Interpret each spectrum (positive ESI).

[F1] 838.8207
(838.8189 m/z, 25)[precursor] (821.7934 m/z, 9)[C53H105O5+ (loss of NH3)] (593.5859 m/z, 9)[C39H77O3+] (579.5333 m/z, 3) (565.5546 m/z, 100)[C37H73O3+] (551.5022 m/z, 13) (537.5231 m/z, 9)[C35H69O3+]
Result: Tentative composition C53H108NO5+. Retention 11.1 min.

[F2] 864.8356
(864.8312 m/z, 29)[precursor] (847.8092 m/z, 15)[C55H107O5+ (loss of NH3)] (619.6010 m/z, 6)[C41H79O3+] (605.5500 m/z, 4) (593.5830 m/z, 8)[C39H77O3+] (591.5677 m/z, 100)[C39H75O3+] (579.5312 m/z, 4) (577.5176 m/z, 30) (565.5524 m/z, 88)[C37H73O3+] (563.5385 m/z, 14)[C37H71O3+] (537.5221 m/z, 3)
Result: Tentative composition C55H110NO5+. Retention 11.1 min.

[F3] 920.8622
(920.8607 m/z, 100)[precursor] (675.6262 m/z, 3)[C44H83O4+] (649.6149 m/z, 2)[C42H81O4+] (647.5963 m/z, 22)[C42H79O4+] (633.5804 m/z, 9)[C41H77O4+] (621.5798 m/z, 34)[C40H77O4+] (619.5647 m/z, 25)[C40H75O4+] (607.5653 m/z, 6)[C39H75O4+] (605.5492 m/z, 16)[C39H73O4+] (593.5469 m/z, 2)[C38H73O4+] (591.5320 m/z, 11)[C38H71O4+] (577.5182 m/z, 15)[C37H69O4+] (563.5019 m/z, 2)[C36H67O4+] (549.4866 m/z, 4)[C35H65O4+]
Result: Lipid: TG 55:1 (C58H110O6, [M+NH4]+). Retention 11.1 min.

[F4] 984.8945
(984.8923 m/z, 100)[precursor] (967.8688 m/z, 14)[C63H115O6+ (loss of NH3)] (949.8541 m/z, 2)[C63H113O5+ (loss of H2O + NH3)] (689.6448 m/z, 6)[C45H85O4+] (687.6269 m/z, 33)[C45H83O4+] (685.6112 m/z, 14)[C45H81O4+] (683.5983 m/z, 1)[C45H79O4+] (661.6122 m/z, 2)[C43H81O4+] (655.5627 m/z, 1)[C43H75O4+] (635.6000 m/z, 2)[C41H79O4+] (627.5333 m/z, 2)[C41H71O4+] (603.5318 m/z, 2)[C39H71O4+] (601.5175 m/z, 6)[C39H69O4+] (599.5037 m/z, 19)[C39H67O4+]
Result: Lipid: TG 60:4 (C63H114O6, [M+NH4]+). Retention 11.1 min.

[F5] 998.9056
(998.9081 m/z, 100)[precursor] (981.8798 m/z, 8)[C64H117O6+ (loss of NH3)] (963.8750 m/z, 1)[C64H115O5+ (loss of H2O + NH3)] (701.6422 m/z, 20)[C46H85O4+] (699.6255 m/z, 24)[C46H83O4+] (685.6126 m/z, 2)[C45H81O4+] (673.6089 m/z, 2)[C44H81O4+] (671.5945 m/z, 2)[C44H79O4+] (629.5510 m/z, 2)[C41H73O4+] (617.5454 m/z, 1) (615.5366 m/z, 2)[C40H71O4+] (603.5295 m/z, 3) (601.5170 m/z, 15)[C39H69O4+] (599.5026 m/z, 1)[C39H67O4+]
Result: Level 3: TG 61:4 | C64H116O6 | [M+NH4]+. Retention 11.1 min.

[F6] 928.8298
(928.8290 m/z, 100)[precursor] (911.7948 m/z, 11) (657.5845 m/z, 1) (655.5632 m/z, 1) (631.5640 m/z, 17)[C41H75O4+] (629.5478 m/z, 35)[C41H73O4+] (628.5378 m/z, 1) (627.5333 m/z, 3)[C41H71O4+] (605.5497 m/z, 2)[C39H73O4+] (603.5305 m/z, 11)[C39H71O4+] (601.5160 m/z, 17)[C39H69O4+] (599.5016 m/z, 1)[C39H67O4+] (577.5144 m/z, 1) (575.4976 m/z, 1)
Result: Composition C59H110NO6+; not identified further. Likely class: Glycerolipids. Retention 11.2 min.

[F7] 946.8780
(946.8767 m/z, 100)[precursor] (929.8442 m/z, 2) (675.6334 m/z, 2)[C44H83O4+] (673.6111 m/z, 12)[C44H81O4+] (649.6075 m/z, 14) (647.5973 m/z, 21)[C42H79O4+] (645.5845 m/z, 4)[C42H77O4+] (633.5812 m/z, 3)[C41H77O4+] (619.5668 m/z, 2)[C40H75O4+] (617.5499 m/z, 3)[C40H73O4+] (603.5335 m/z, 8)[C39H71O4+] (577.5155 m/z, 3)[C37H69O4+] (575.5034 m/z, 9)[C37H67O4+] (88.1139 m/z, 5)
Result: Composition C60H116NO6+; not identified further. Likely class: Glycerolipids. Retention 11.2 min.

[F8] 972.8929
(972.8934 m/z, 100)[precursor] (955.8718 m/z, 5)[C62H115O6+ (loss of NH3)] (701.6406 m/z, 2)[C46H85O4+] (699.6219 m/z, 1) (687.6248 m/z, 1) (675.6269 m/z, 22)[C44H83O4+] (673.6122 m/z, 26)[C44H81O4+] (659.5944 m/z, 1) (645.5829 m/z, 1)[C42H77O4+] (603.5307 m/z, 4)[C39H71O4+] (601.5169 m/z, 21)[C39H69O4+] (587.5020 m/z, 1)[C38H67O4+] (573.4891 m/z, 2)[C37H65O4+] (88.1140 m/z, 1)
Result: Lipid: TG 59:3 (C62H114O6, [M+NH4]+). Retention 11.2 min.

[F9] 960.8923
(960.8884 m/z, 100)[precursor] (943.8655 m/z, 6)[C61H115O6+ (loss of NH3)] (689.6422 m/z, 13)[C45H85O4+] (687.6253 m/z, 46)[C45H83O4+] (663.6256 m/z, 41)[C43H83O4+] (661.6086 m/z, 75)[C43H81O4+] (659.5947 m/z, 18)[C43H79O4+] (633.5795 m/z, 15)[C41H77O4+] (631.5641 m/z, 17)[C41H75O4+] (605.5477 m/z, 6)[C39H73O4+] (603.5319 m/z, 51)[C39H71O4+] (577.5163 m/z, 10)[C37H69O4+] (575.5012 m/z, 42)[C37H67O4+] (265.2531 m/z, 2)
Result: triacylglycerol; TG 58:2; C61H114O6; [M+NH4]+. Retention 11.2 min.

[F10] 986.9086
(986.9036 m/z, 100)[precursor] (969.8801 m/z, 15)[C63H117O6+ (loss of NH3)] (713.6417 m/z, 6)[C47H85O4+] (689.6395 m/z, 52)[C45H85O4+] (687.6238 m/z, 67) (685.6115 m/z, 6)[C45H81O4+] (661.6099 m/z, 3)[C43H81O4+] (659.5941 m/z, 5)[C43H79O4+] (631.5627 m/z, 3) (629.5472 m/z, 5)[C41H73O4+] (603.5312 m/z, 21)[C39H71O4+] (601.5154 m/z, 52)[C39H69O4+] (575.5017 m/z, 4)[C37H67O4+] (263.2364 m/z, 2)
Result: Level 3: TG 60:3 | C63H116O6 | [M+NH4]+. Retention 11.2 min.

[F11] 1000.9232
(1000.9219 m/z, 100)[precursor] (983.8957 m/z, 5)[C64H119O6+ (loss of NH3)] (713.6415 m/z, 2)[C47H85O4+] (703.6564 m/z, 9)[C46H87O4+] (701.6401 m/z, 27)[C46H85O4+] (699.6180 m/z, 2) (687.6237 m/z, 3) (673.6116 m/z, 4)[C44H81O4+] (631.5617 m/z, 4)[C41H75O4+] (629.5474 m/z, 2)[C41H73O4+] (617.5495 m/z, 2)[C40H73O4+] (605.5517 m/z, 2)[C39H73O4+] (603.5287 m/z, 12) (601.5170 m/z, 6)[C39H69O4+]
Result: triacylglycerol; TG 61:3; C64H118O6; [M+NH4]+. Retention 11.2 min.

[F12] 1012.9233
(1012.9194 m/z, 100)[precursor] (995.8967 m/z, 12)[C65H119O6+ (loss of NH3)] (977.8859 m/z, 1) (715.6574 m/z, 25)[C47H87O4+] (713.6414 m/z, 40)[C47H85O4+] (711.6238 m/z, 3)[C47H83O4+] (689.6458 m/z, 1) (687.6247 m/z, 4)[C45H83O4+] (685.6117 m/z, 5)[C45H81O4+] (631.5640 m/z, 2) (629.5491 m/z, 6)[C41H73O4+] (627.5325 m/z, 2)[C41H71O4+] (603.5338 m/z, 12)[C39H71O4+] (601.5178 m/z, 21)[C39H69O4+]
Result: Lipid: TG 62:4 (C65H118O6, [M+NH4]+). Retention 11.2 min.

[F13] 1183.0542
(1183.0504 m/z, 100)[precursor] (1166.0254 m/z, 5)[C75H137O8+ (loss of NH3)] (909.7863 m/z, 12)[C59H105O6+] (900.7963 m/z, 4)[C57H106NO6+] (885.7870 m/z, 11)[C57H105O6+] (883.7702 m/z, 94)[C57H103O6+] (881.7571 m/z, 6)[C57H101O6+] (865.7613 m/z, 8)[C57H101O5+] (629.5490 m/z, 6) (627.5319 m/z, 4) (605.5474 m/z, 9) (603.5317 m/z, 45) (601.5159 m/z, 64) (599.5019 m/z, 7)
Result: C75H140NO8+; most likely C75H136O8 as [M+NH4]+. No structure assigned. Likely class: Glycerolipids. Retention 11.3 min.

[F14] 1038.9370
(1038.9401 m/z, 100)[precursor] (1021.9128 m/z, 13)[C67H121O6+ (loss of NH3)] (741.6717 m/z, 9)[C49H89O4+] (739.6585 m/z, 10)[C49H87O4+] (715.6611 m/z, 4)[C47H87O4+] (713.6430 m/z, 2)[C47H85O4+] (711.6279 m/z, 2)[C47H83O4+] (689.6478 m/z, 2)[C45H85O4+] (687.6235 m/z, 2) (655.5627 m/z, 2)[C43H75O4+] (629.5494 m/z, 2)[C41H73O4+] (627.5319 m/z, 4)[C41H71O4+] (601.5171 m/z, 2)[C39H69O4+] (599.5090 m/z, 3)[C39H67O4+]
Result: C67H124NO6+; most likely C67H120O6 as [M+NH4]+. No structure assigned. Likely class: Glycerolipids. Retention 11.3 min.

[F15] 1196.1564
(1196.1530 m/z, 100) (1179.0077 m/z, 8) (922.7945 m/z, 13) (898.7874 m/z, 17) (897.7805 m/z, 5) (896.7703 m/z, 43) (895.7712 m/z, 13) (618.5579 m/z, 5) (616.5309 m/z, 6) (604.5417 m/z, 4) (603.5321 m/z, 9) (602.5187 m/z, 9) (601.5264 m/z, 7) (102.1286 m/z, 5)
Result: Unknown. Retention 11.3 min.

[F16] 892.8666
(892.8573 m/z, 82) (875.8416 m/z, 18) (647.6324 m/z, 21)[C43H83O3+] (633.5818 m/z, 2) (621.6174 m/z, 20)[C41H81O3+] (619.6011 m/z, 79)[C41H79O3+] (605.5495 m/z, 16) (593.5848 m/z, 100)[C39H77O3+] (591.5687 m/z, 36)[C39H75O3+] (577.5191 m/z, 11) (565.5537 m/z, 9)[C37H73O3+] (563.5394 m/z, 9)[C37H71O3+] (549.4878 m/z, 6) (262.2524 m/z, 3)
Result: Level 3: C57H110O5 | [M+NH4]+ | TG O-54:1 or isomer. (ether triacylglycerol). Retention 11.3 min.

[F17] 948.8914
(948.8890 m/z, 100)[precursor] (703.6569 m/z, 5)[C46H87O4+] (677.6432 m/z, 3)[C44H85O4+] (675.6267 m/z, 24)[C44H83O4+] (651.6081 m/z, 5) (649.6096 m/z, 32)[C42H81O4+] (647.5935 m/z, 6)[C42H79O4+] (619.5641 m/z, 2)[C40H75O4+] (605.5503 m/z, 3)[C39H73O4+] (591.5353 m/z, 2)[C38H71O4+] (577.5181 m/z, 18)[C37H69O4+] (563.5019 m/z, 3)[C36H67O4+] (549.4880 m/z, 7)[C35H65O4+] (88.1141 m/z, 2)
Result: [M+NH4]+ of TG 57:1, C60H114O6 (rule-based lipid annotation). Retention 11.3 min.

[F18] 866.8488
(849.8263 m/z, 6)[C55H109O5+ (loss of NH3)] (649.6424 m/z, 5) (621.6161 m/z, 28)[C41H81O3+] (612.6063 m/z, 10) (610.5886 m/z, 9) (593.5831 m/z, 100)[C39H77O3+] (592.5430 m/z, 5) (586.5925 m/z, 15) (584.5701 m/z, 13) (579.5356 m/z, 26) (578.5146 m/z, 6) (565.5506 m/z, 30) (264.2692 m/z, 12)[C18H34N+] (262.2524 m/z, 24)[C18H32N+]
Result: Composition C55H112NO5+; not identified further. Likely class: Glycerolipids. Retention 11.4 min.

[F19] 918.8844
(918.8723 m/z, 100) (901.8530 m/z, 16)[C59H113O5+ (loss of NH3)] (673.6473 m/z, 15)[C45H85O3+] (647.6314 m/z, 41)[C43H83O3+] (645.6152 m/z, 54)[C43H81O3+] (631.5648 m/z, 5) (621.6143 m/z, 51)[C41H81O3+] (619.5992 m/z, 86)[C41H79O3+] (617.5824 m/z, 4) (603.5332 m/z, 9) (591.5693 m/z, 7)[C39H75O3+] (589.5533 m/z, 4)[C39H73O3+] (577.5139 m/z, 3) (575.4979 m/z, 14)
Result: Tentative composition C59H116NO5+. Retention 11.4 min.

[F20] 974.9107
(974.9056 m/z, 100)[precursor] (703.6567 m/z, 3)[C46H87O4+] (701.6408 m/z, 15)[C46H85O4+] (689.6417 m/z, 2)[C45H85O4+] (687.6246 m/z, 1)[C45H83O4+] (677.6414 m/z, 15)[C44H85O4+] (675.6243 m/z, 26)[C44H83O4+] (673.6089 m/z, 3)[C44H81O4+] (661.6110 m/z, 1)[C43H81O4+] (605.5505 m/z, 1)[C39H73O4+] (603.5322 m/z, 12)[C39H71O4+] (589.5142 m/z, 2) (577.5190 m/z, 2)[C37H69O4+] (575.4987 m/z, 15)
Result: Level 3: TG 59:2 | C62H116O6 | [M+NH4]+. Retention 11.4 min.

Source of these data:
Species: Homo sapiens
Run details: time: 7 days; dose: 1 uM; material: white adipose tissue; method: positive ion mode
Data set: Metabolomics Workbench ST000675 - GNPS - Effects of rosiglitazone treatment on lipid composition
